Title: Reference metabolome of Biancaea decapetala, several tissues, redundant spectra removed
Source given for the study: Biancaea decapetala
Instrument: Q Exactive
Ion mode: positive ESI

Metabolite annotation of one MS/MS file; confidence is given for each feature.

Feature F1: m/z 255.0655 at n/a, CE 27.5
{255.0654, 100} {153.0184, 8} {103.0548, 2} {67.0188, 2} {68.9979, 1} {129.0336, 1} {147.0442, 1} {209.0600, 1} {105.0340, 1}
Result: [M+H]+, C15H10O4, c1c(-c2ccccc2)oc2cc(O)cc(O)c2c1=O, Chrysin [level 2]. (Flavonoids).
Peak assignments: 67.0188 = C4H3O+; 68.9979 = C3HO2+; 103.0548 = C8H7+; 105.0340 = C7H5O+; 129.0336 = C9H5O+; 147.0442 = C9H7O2+; 153.0184 = C7H5O4+; 209.0600 = C14H9O2+ (CH2O2 lost); 255.0654 = precursor

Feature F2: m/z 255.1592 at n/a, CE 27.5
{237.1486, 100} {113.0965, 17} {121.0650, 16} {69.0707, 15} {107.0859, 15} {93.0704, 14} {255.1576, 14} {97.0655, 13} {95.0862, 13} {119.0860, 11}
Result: C14H23O4+; most likely C14H22O4 as [M+H]+. No structure assigned. Confidence 0.81.
Peak assignments: 69.0707 = C5H9+; 93.0704 = C7H9+; 95.0862 = C7H11+; 97.0655 = C6H9O+; 107.0859 = C8H11+; 113.0965 = C7H13O+; 119.0860 = C9H11+; 121.0650 = C8H9O+; 237.1486 = C14H21O3+ (H2O lost); 255.1576 = precursor

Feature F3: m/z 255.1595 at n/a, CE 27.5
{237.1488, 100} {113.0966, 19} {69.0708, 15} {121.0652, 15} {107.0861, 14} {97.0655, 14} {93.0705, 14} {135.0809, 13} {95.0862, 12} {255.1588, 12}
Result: C14H23O4+; most likely C14H22O4 as [M+H]+. No structure assigned. Confidence 0.81.
Peak assignments: 69.0708 = C5H9+; 93.0705 = C7H9+; 95.0862 = C7H11+; 97.0655 = C6H9O+; 107.0861 = C8H11+; 113.0966 = C7H13O+; 121.0652 = C8H9O+; 135.0809 = C9H11O+; 237.1488 = C14H21O3+ (H2O lost); 255.1588 = precursor

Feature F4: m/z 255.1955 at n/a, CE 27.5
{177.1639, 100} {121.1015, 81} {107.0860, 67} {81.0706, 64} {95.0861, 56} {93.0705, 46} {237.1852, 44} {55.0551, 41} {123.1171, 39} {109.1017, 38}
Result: Ion formula C15H27O3+; adduct and structure open. Confidence 1.00.
Peak assignments: 55.0551 = C4H7+; 81.0706 = C6H9+; 93.0705 = C7H9+; 95.0861 = C7H11+; 107.0860 = C8H11+; 109.1017 = C8H13+; 121.1015 = C9H13+; 123.1171 = C9H15+; 177.1639 = C13H21+ (C2H6O3 lost); 237.1852 = C15H25O2+ (H2O lost)

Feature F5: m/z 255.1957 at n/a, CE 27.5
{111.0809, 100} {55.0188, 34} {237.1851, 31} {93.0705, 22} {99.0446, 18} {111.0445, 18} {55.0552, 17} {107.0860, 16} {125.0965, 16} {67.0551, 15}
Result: Ion formula C15H27O3+; adduct and structure open. Confidence 1.00.
Peak assignments: 55.0188 = C3H3O+; 55.0552 = C4H7+; 67.0551 = C5H7+; 93.0705 = C7H9+; 99.0446 = C5H7O2+; 107.0860 = C8H11+; 111.0445 = C6H7O2+; 111.0809 = C7H11O+; 125.0965 = C8H13O+; 237.1851 = C15H25O2+ (H2O lost)

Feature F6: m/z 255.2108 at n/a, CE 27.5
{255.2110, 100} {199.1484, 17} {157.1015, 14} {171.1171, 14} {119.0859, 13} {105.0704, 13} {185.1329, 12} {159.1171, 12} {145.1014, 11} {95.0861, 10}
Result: Ion formula C19H27+; adduct and structure open. Confidence 0.99.
Peak assignments: 95.0861 = C7H11+; 105.0704 = C8H9+; 119.0859 = C9H11+; 145.1014 = C11H13+; 157.1015 = C12H13+ (C7H14 lost); 159.1171 = C12H15+ (C7H12 lost); 171.1171 = C13H15+ (C6H12 lost); 185.1329 = C14H17+ (C5H10 lost); 199.1484 = C15H19+ (C4H8 lost); 255.2110 = precursor

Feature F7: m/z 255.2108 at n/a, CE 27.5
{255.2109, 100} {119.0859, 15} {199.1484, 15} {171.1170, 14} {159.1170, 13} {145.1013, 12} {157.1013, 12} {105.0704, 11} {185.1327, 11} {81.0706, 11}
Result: Ion formula C19H27+; adduct and structure open. Confidence 0.99.
Peak assignments: 81.0706 = C6H9+; 105.0704 = C8H9+; 119.0859 = C9H11+; 145.1013 = C11H13+; 157.1013 = C12H13+ (C7H14 lost); 159.1170 = C12H15+ (C7H12 lost); 171.1170 = C13H15+ (C6H12 lost); 185.1327 = C14H17+ (C5H10 lost); 199.1484 = C15H19+ (C4H8 lost); 255.2109 = precursor

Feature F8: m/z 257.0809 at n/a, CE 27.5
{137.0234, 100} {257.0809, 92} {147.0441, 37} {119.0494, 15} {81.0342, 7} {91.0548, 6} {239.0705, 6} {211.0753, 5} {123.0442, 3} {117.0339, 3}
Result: [M+H]+, C15H12O4, c1(C=CC(=O)c2ccc(O)cc2O)ccc(O)cc1, isoliquiritigenin [level 2] Alternative with the same formula: Liquiritigenin (O=C1CC(c2ccc(O)cc2)Oc2cc(O)ccc21). Class: Phenylpropanoids and polyketides / Linear 1,3-diarylpropanoids.
Peak assignments: 81.0342 = C5H5O+; 91.0548 = C7H7+; 117.0339 = C8H5O+; 119.0494 = C8H7O+; 123.0442 = C7H7O2+; 137.0234 = C7H5O3+; 147.0441 = C9H7O2+; 211.0753 = C14H11O2+ (CH2O2 lost); 239.0705 = C15H11O3+ (H2O lost); 257.0809 = precursor

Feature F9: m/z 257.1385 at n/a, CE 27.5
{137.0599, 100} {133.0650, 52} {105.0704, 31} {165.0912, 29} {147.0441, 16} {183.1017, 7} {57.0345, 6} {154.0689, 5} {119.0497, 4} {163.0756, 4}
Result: C13H21O5+; most likely C13H20O5 as [M+H]+. No structure assigned. Confidence 0.98.
Peak assignments: 57.0345 = C3H5O+; 105.0704 = C8H9+; 119.0497 = C8H7O+; 133.0650 = C9H9O+; 137.0599 = C8H9O2+; 163.0756 = C10H11O2+ (C3H10O3 lost); 165.0912 = C10H13O2+ (C3H8O3 lost); 183.1017 = C10H15O3+ (C3H6O2 lost)
Candidates for C13H20O5 [M+H]+, with the chance of each: 2-[4-(3-Hydroxypropyl)-2-methoxyphenoxy]-1,3-propanediol, COc1cc(CCCO)ccc1OC(CO)CO: 50%; other: 50%

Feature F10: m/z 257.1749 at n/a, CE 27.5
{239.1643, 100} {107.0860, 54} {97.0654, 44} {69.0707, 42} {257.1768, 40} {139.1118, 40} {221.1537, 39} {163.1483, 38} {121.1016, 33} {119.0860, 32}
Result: C14H25O4+; most likely C14H24O4 as [M+H]+. No structure assigned. Confidence 0.84.
Peak assignments: 69.0707 = C5H9+; 97.0654 = C6H9O+; 107.0860 = C8H11+; 119.0860 = C9H11+; 121.1016 = C9H13+; 139.1118 = C9H15O+; 163.1483 = C12H19+ (C2H6O4 lost); 221.1537 = C14H21O2+ (2 H2O lost); 239.1643 = C14H23O3+ (H2O lost); 257.1768 = precursor

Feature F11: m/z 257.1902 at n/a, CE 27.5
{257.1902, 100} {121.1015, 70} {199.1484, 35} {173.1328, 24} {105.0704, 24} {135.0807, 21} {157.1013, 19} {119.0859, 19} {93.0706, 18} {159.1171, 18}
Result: Ion formula C18H25O+; adduct and structure open. Class: Prenol lipids. Confidence 1.00.
Peak assignments: 93.0706 = C7H9+; 105.0704 = C8H9+; 119.0859 = C9H11+; 121.1015 = C9H13+; 135.0807 = C9H11O+; 157.1013 = C12H13+; 159.1171 = C12H15+ (C6H10O lost); 173.1328 = C13H17+ (C5H8O lost); 199.1484 = C15H19+ (C3H6O lost); 257.1902 = precursor

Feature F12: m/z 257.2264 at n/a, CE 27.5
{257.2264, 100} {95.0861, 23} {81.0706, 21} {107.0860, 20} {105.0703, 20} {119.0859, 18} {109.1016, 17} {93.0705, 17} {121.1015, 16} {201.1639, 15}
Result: Ion formula C19H29+; adduct and structure open. Confidence 1.00.
Peak assignments: 81.0706 = C6H9+; 93.0705 = C7H9+; 95.0861 = C7H11+; 105.0703 = C8H9+; 107.0860 = C8H11+; 109.1016 = C8H13+; 119.0859 = C9H11+; 121.1015 = C9H13+; 201.1639 = C15H21+ (C4H8 lost); 257.2264 = precursor

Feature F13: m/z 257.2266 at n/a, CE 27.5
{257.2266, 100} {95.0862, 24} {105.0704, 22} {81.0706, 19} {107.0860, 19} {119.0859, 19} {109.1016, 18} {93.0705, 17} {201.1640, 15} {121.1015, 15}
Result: Ion formula C19H29+; adduct and structure open. Confidence 1.00.
Peak assignments: 81.0706 = C6H9+; 93.0705 = C7H9+; 95.0862 = C7H11+; 105.0704 = C8H9+; 107.0860 = C8H11+; 109.1016 = C8H13+; 119.0859 = C9H11+; 121.1015 = C9H13+; 201.1640 = C15H21+ (C4H8 lost); 257.2266 = precursor

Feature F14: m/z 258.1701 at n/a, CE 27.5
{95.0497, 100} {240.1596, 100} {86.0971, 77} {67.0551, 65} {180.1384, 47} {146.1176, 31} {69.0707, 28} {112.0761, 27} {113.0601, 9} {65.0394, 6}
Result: C13H24NO4+; most likely C13H23NO4 as [M+H]+. No structure assigned. Class: Carboxylic acids and derivatives. Confidence 0.91.
Peak assignments: 65.0394 = C5H5+; 67.0551 = C5H7+; 69.0707 = C5H9+; 86.0971 = C5H12N+; 95.0497 = C6H7O+; 112.0761 = C6H10NO+; 113.0601 = C6H9O2+; 146.1176 = C7H16NO2+; 180.1384 = C11H18NO+ (C2H6O3 lost); 240.1596 = C13H22NO3+ (H2O lost)

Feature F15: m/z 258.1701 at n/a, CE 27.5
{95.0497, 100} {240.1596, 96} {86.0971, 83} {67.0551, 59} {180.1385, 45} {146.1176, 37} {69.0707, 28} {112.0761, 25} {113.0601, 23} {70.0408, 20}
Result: C13H24NO4+; most likely C13H23NO4 as [M+H]+. No structure assigned. Class: Carboxylic acids and derivatives. Confidence 0.91.
Peak assignments: 67.0551 = C5H7+; 69.0707 = C5H9+; 86.0971 = C5H12N+; 95.0497 = C6H7O+; 112.0761 = C6H10NO+; 113.0601 = C6H9O2+; 146.1176 = C7H16NO2+; 180.1385 = C11H18NO+ (C2H6O3 lost); 240.1596 = C13H22NO3+ (H2O lost)

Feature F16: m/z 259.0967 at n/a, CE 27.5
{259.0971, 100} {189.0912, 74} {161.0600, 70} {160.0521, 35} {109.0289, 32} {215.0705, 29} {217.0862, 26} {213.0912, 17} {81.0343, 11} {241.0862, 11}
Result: Ion formula C15H15O4+; adduct and structure open. Confidence 0.99.
Peak assignments: 81.0343 = C5H5O+; 109.0289 = C6H5O2+; 160.0521 = C10H8O2+•; 161.0600 = C10H9O2+ (C5H6O2 lost); 189.0912 = C12H13O2+ (C3H2O2 lost); 213.0912 = C14H13O2+ (CH2O2 lost); 215.0705 = C13H11O3+ (C2H4O lost); 217.0862 = C13H13O3+ (C2H2O lost); 241.0862 = C15H13O3+ (H2O lost); 259.0971 = precursor

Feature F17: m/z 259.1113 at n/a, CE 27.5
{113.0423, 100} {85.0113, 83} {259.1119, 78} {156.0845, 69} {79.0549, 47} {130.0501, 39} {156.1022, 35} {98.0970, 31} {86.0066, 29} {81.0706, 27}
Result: C11H19N2O3S+; most likely C11H18N2O3S as [M+H]+. No structure assigned. Confidence 0.77.
Peak assignments: 79.0549 = C6H7+; 81.0706 = C6H9+; 85.0113 = C4H5S+; 86.0066 = C3H4NS+; 98.0970 = C6H12N+; 113.0423 = C6H9S+; 130.0501 = C5H8NO3+; 156.0845 = C8H14NS+; 156.1022 = C8H14NO2+; 259.1119 = precursor

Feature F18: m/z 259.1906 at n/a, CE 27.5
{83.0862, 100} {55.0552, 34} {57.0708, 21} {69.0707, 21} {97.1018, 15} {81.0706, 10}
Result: C14H27O4+; most likely C14H26O4 as [M+H]+. No structure assigned. Confidence 0.98.
Peak assignments: 55.0552 = C4H7+; 57.0708 = C4H9+; 69.0707 = C5H9+; 81.0706 = C6H9+; 83.0862 = C6H11+; 97.1018 = C7H13+

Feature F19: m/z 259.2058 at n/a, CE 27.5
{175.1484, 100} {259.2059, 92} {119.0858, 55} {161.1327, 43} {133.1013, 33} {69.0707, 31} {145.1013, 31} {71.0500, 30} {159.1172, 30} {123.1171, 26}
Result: Ion formula C18H27O+; adduct and structure open. Class: Prenol lipids. Confidence 1.00.
Peak assignments: 69.0707 = C5H9+; 71.0500 = C4H7O+; 119.0858 = C9H11+; 123.1171 = C9H15+; 133.1013 = C10H13+; 145.1013 = C11H13+; 159.1172 = C12H15+; 161.1327 = C12H17+ (C6H10O lost); 175.1484 = C13H19+ (C5H8O lost); 259.2059 = precursor

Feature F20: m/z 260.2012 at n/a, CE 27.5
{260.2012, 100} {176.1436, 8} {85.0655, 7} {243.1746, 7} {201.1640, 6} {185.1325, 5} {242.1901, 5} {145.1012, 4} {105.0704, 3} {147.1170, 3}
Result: Ion formula C17H26NO+; adduct and structure open. Confidence 0.91.
Peak assignments: 85.0655 = C5H9O+; 105.0704 = C8H9+; 145.1012 = C11H13+; 147.1170 = C11H15+; 176.1436 = C12H18N+ (C5H8O lost); 185.1325 = C14H17+ (C3H9NO lost); 201.1640 = C15H21+ (C2H5NO lost); 242.1901 = C17H24N+ (H2O lost); 243.1746 = C17H23O+ (NH3 lost); 260.2012 = precursor

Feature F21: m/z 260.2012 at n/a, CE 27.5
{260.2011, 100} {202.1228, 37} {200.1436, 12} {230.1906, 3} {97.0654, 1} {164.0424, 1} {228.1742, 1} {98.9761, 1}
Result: Ion formula C17H26NO+; adduct and structure open. Confidence 0.97.
Peak assignments: 97.0654 = C6H9O+; 200.1436 = C14H18N+ (C3H8O lost); 202.1228 = C13H16NO+ (C4H10 lost); 230.1906 = C16H24N+ (CH2O lost); 260.2011 = precursor

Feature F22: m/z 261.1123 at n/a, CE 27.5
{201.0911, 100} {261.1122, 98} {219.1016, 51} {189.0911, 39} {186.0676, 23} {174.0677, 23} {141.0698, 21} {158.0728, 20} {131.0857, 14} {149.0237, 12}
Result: Ion formula C15H17O4+; adduct and structure open. Confidence 0.99.
Peak assignments: 131.0857 = C10H11+; 141.0698 = C11H9+; 149.0237 = C8H5O3+; 158.0728 = C11H10O+•; 174.0677 = C11H10O2+•; 186.0676 = C12H10O2+•; 189.0911 = C12H13O2+ (C3H4O2 lost); 201.0911 = C13H13O2+ (C2H4O2 lost); 219.1016 = C13H15O3+ (C2H2O lost); 261.1122 = precursor

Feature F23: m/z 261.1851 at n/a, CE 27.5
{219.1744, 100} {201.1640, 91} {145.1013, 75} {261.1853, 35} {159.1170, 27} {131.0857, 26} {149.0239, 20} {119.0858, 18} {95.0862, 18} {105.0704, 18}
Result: Ion formula C17H25O2+; adduct and structure open. Class: Prenol lipids. Confidence 1.00.
Peak assignments: 95.0862 = C7H11+; 105.0704 = C8H9+; 119.0858 = C9H11+; 131.0857 = C10H11+; 145.1013 = C11H13+; 159.1170 = C12H15+; 201.1640 = C15H21+ (C2H4O2 lost); 219.1744 = C15H23O+ (C2H2O lost); 261.1853 = precursor

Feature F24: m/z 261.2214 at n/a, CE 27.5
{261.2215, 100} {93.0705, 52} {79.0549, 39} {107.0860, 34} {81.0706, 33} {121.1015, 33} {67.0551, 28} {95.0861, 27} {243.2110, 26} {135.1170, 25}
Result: Ion formula C18H29O+; adduct and structure open. Confidence 1.00.
Peak assignments: 67.0551 = C5H7+; 79.0549 = C6H7+; 81.0706 = C6H9+; 93.0705 = C7H9+; 95.0861 = C7H11+; 107.0860 = C8H11+; 121.1015 = C9H13+; 135.1170 = C10H15+; 243.2110 = C18H27+ (H2O lost); 261.2215 = precursor

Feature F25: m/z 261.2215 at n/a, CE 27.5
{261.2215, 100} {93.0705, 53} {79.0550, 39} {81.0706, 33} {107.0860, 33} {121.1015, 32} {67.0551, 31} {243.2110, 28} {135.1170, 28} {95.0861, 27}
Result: Ion formula C18H29O+; adduct and structure open. Confidence 1.00.
Peak assignments: 67.0551 = C5H7+; 79.0550 = C6H7+; 81.0706 = C6H9+; 93.0705 = C7H9+; 95.0861 = C7H11+; 107.0860 = C8H11+; 121.1015 = C9H13+; 135.1170 = C10H15+; 243.2110 = C18H27+ (H2O lost); 261.2215 = precursor

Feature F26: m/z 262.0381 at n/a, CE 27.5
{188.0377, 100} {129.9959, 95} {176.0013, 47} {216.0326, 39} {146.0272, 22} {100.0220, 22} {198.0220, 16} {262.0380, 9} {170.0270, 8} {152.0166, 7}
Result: C9H12NO6S+; most likely C9H11NO6S as [M+H]+. No structure assigned. Confidence 0.84.
Peak assignments: 100.0220 = C4H6NS+; 129.9959 = C4H4NO2S+; 146.0272 = C5H8NO2S+; 152.0166 = C7H6NOS+; 170.0270 = C7H8NO2S+ (C2H4O4 lost); 176.0013 = C5H6NO4S+ (C4H6O2 lost); 188.0377 = C7H10NO3S+ (C2H2O3 lost); 198.0220 = C8H8NO3S+ (CH2O2 + H2O lost); 216.0326 = C8H10NO4S+ (CH2O2 lost); 262.0380 = precursor

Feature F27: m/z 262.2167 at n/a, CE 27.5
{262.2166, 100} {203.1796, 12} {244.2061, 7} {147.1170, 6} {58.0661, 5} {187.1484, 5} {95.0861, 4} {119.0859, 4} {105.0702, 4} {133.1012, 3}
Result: Ion formula C17H28NO+; adduct and structure open. Confidence 0.99.
Peak assignments: 58.0661 = C3H8N+; 95.0861 = C7H11+; 105.0702 = C8H9+; 119.0859 = C9H11+; 133.1012 = C10H13+; 147.1170 = C11H15+; 187.1484 = C14H19+ (C3H9NO lost); 203.1796 = C15H23+ (C2H5NO lost); 244.2061 = C17H26N+ (H2O lost); 262.2166 = precursor

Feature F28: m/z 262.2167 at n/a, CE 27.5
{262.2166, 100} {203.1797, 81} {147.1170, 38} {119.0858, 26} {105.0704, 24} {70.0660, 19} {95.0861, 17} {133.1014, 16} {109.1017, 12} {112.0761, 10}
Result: Ion formula C17H28NO+; adduct and structure open. Confidence 0.99.
Peak assignments: 70.0660 = C4H8N+; 95.0861 = C7H11+; 105.0704 = C8H9+; 109.1017 = C8H13+; 112.0761 = C6H10NO+; 119.0858 = C9H11+; 133.1014 = C10H13+; 147.1170 = C11H15+; 203.1797 = C15H23+ (C2H5NO lost); 262.2166 = precursor

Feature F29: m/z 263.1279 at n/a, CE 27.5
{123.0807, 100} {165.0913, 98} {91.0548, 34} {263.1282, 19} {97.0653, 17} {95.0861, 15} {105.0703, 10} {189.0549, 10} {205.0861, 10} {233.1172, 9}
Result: Ion formula C15H19O4+; adduct and structure open. Confidence 1.00.
Peak assignments: 91.0548 = C7H7+; 95.0861 = C7H11+; 97.0653 = C6H9O+; 105.0703 = C8H9+; 123.0807 = C8H11O+; 165.0913 = C10H13O2+ (C5H6O2 lost); 189.0549 = C11H9O3+ (C4H10O lost); 205.0861 = C12H13O3+ (C3H6O lost); 233.1172 = C14H17O3+ (CH2O lost); 263.1282 = precursor

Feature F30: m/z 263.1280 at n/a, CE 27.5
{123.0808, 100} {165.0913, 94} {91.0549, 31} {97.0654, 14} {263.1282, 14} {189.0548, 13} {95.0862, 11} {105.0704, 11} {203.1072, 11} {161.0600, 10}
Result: Ion formula C15H19O4+; adduct and structure open. Confidence 1.00.
Peak assignments: 91.0549 = C7H7+; 95.0862 = C7H11+; 97.0654 = C6H9O+; 105.0704 = C8H9+; 123.0808 = C8H11O+; 161.0600 = C10H9O2+; 165.0913 = C10H13O2+ (C5H6O2 lost); 189.0548 = C11H9O3+ (C4H10O lost); 203.1072 = C13H15O2+ (C2H4O2 lost); 263.1282 = precursor

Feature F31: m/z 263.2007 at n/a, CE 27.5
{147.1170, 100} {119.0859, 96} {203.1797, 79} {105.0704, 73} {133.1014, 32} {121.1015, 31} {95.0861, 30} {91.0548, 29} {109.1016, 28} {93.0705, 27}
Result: Ion formula C17H27O2+; adduct and structure open. Class: Prenol lipids. Confidence 1.00.
Peak assignments: 91.0548 = C7H7+; 93.0705 = C7H9+; 95.0861 = C7H11+; 105.0704 = C8H9+; 109.1016 = C8H13+; 119.0859 = C9H11+; 121.1015 = C9H13+; 133.1014 = C10H13+; 147.1170 = C11H15+; 203.1797 = C15H23+ (C2H4O2 lost)

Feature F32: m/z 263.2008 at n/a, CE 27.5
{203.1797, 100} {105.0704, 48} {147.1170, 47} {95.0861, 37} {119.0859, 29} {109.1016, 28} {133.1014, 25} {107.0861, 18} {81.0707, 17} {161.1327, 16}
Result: Ion formula C17H27O2+; adduct and structure open. Class: Prenol lipids. Confidence 1.00.
Peak assignments: 81.0707 = C6H9+; 95.0861 = C7H11+; 105.0704 = C8H9+; 107.0861 = C8H11+; 109.1016 = C8H13+; 119.0859 = C9H11+; 133.1014 = C10H13+; 147.1170 = C11H15+; 161.1327 = C12H17+; 203.1797 = C15H23+ (C2H4O2 lost)

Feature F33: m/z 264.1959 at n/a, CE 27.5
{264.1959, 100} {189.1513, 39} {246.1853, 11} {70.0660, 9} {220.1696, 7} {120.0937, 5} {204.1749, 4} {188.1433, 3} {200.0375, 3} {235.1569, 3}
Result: C16H26NO2+; most likely C16H25NO2 as [M+H]+. No structure assigned. Confidence 0.72.
Peak assignments: 70.0660 = C4H8N+; 120.0937 = C9H12+•; 188.1433 = C13H18N+ (C3H8O2 lost); 189.1513 = C13H19N+•; 204.1749 = C14H22N+ (C2H4O2 lost); 220.1696 = C14H22NO+ (C2H4O lost); 246.1853 = C16H24NO+ (H2O lost); 264.1959 = precursor
Candidates for C16H25NO2 [M+H]+, with the chance of each: Fawcettimine, CC1CC2CC(=O)C3CCCN4CCCC23C4(O)C1: 8%; Lycodoline, CC1CC2CC(=O)C3CCCN4CCCC2(O)C34C1: 7%; CC1CCC2(O)N3CCCC4C(=O)CC1C42CCC3: 5%; Flabelliformine (Clavatine), CC1CC2CC(=O)C3(O)CCCN4CCCC2C43C1: 4%; Lucidioline, CC1CC2C3=CCCN4CCCC(C(O)C2O)C34C1: 4%; other: 72%

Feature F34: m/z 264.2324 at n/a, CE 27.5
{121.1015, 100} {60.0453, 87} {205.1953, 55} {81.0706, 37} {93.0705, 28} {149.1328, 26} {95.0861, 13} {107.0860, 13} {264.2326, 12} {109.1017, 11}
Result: Ion formula C17H30NO+; adduct and structure open. Class: Prenol lipids. Confidence 1.00.
Peak assignments: 60.0453 = C2H6NO+; 81.0706 = C6H9+; 93.0705 = C7H9+; 95.0861 = C7H11+; 107.0860 = C8H11+; 109.1017 = C8H13+; 121.1015 = C9H13+; 149.1328 = C11H17+; 205.1953 = C15H25+ (C2H5NO lost); 264.2326 = precursor
Candidates for C17H29NO [M+H]+, with the chance of each: CC(=O)NC1(C)CCC(C(C)=CC=CC(C)C)CC1: 16%; CC(=O)NC(C)(CCC=C(C)C)C1CC=C(C)CC1 (in silico): 6%; CC(=O)NC12CCCC(C)(CCC3C1CC3(C)C)C2: 4%; other: 74%

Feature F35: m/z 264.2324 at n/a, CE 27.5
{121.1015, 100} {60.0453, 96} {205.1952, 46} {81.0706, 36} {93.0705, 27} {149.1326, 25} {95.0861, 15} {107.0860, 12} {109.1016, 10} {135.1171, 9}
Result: Ion formula C17H30NO+; adduct and structure open. Class: Prenol lipids. Confidence 1.00.
Peak assignments: 60.0453 = C2H6NO+; 81.0706 = C6H9+; 93.0705 = C7H9+; 95.0861 = C7H11+; 107.0860 = C8H11+; 109.1016 = C8H13+; 121.1015 = C9H13+; 135.1171 = C10H15+; 149.1326 = C11H17+; 205.1952 = C15H25+ (C2H5NO lost)
Candidates for C17H29NO [M+H]+, with the chance of each: CC(=O)NC1(C)CCC(C(C)=CC=CC(C)C)CC1: 16%; CC(=O)NC(C)(CCC=C(C)C)C1CC=C(C)CC1 (in silico): 6%; CC(=O)NC12CCCC(C)(CCC3C1CC3(C)C)C2: 4%; other: 74%

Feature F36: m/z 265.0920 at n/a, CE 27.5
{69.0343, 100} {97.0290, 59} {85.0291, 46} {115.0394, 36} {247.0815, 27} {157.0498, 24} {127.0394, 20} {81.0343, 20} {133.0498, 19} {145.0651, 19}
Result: Ion formula C10H17O8+; adduct and structure open. Confidence 1.00.
Peak assignments: 69.0343 = C4H5O+; 81.0343 = C5H5O+; 85.0291 = C4H5O2+; 97.0290 = C5H5O2+; 115.0394 = C5H7O3+; 127.0394 = C6H7O3+; 133.0498 = C5H9O4+; 157.0498 = C7H9O4+; 247.0815 = C10H15O7+ (H2O lost)

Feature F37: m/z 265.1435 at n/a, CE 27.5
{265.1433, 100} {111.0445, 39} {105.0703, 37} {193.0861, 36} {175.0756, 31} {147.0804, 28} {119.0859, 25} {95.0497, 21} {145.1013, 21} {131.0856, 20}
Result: Ion formula C15H21O4+; adduct and structure open. Confidence 1.00.
Peak assignments: 95.0497 = C6H7O+; 105.0703 = C8H9+; 111.0445 = C6H7O2+; 119.0859 = C9H11+; 131.0856 = C10H11+; 145.1013 = C11H13+; 147.0804 = C10H11O+; 175.0756 = C11H11O2+ (C4H10O2 lost); 193.0861 = C11H13O3+ (C4H8O lost); 265.1433 = precursor

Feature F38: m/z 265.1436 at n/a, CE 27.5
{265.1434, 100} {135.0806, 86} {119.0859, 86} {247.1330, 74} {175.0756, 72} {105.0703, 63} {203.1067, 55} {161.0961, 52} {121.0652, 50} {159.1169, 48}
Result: Ion formula C15H21O4+; adduct and structure open. Confidence 1.00.
Peak assignments: 105.0703 = C8H9+; 119.0859 = C9H11+; 121.0652 = C8H9O+; 135.0806 = C9H11O+; 159.1169 = C12H15+; 161.0961 = C11H13O+; 175.0756 = C11H11O2+ (C4H10O2 lost); 203.1067 = C13H15O2+ (C2H6O2 lost); 247.1330 = C15H19O3+ (H2O lost); 265.1434 = precursor
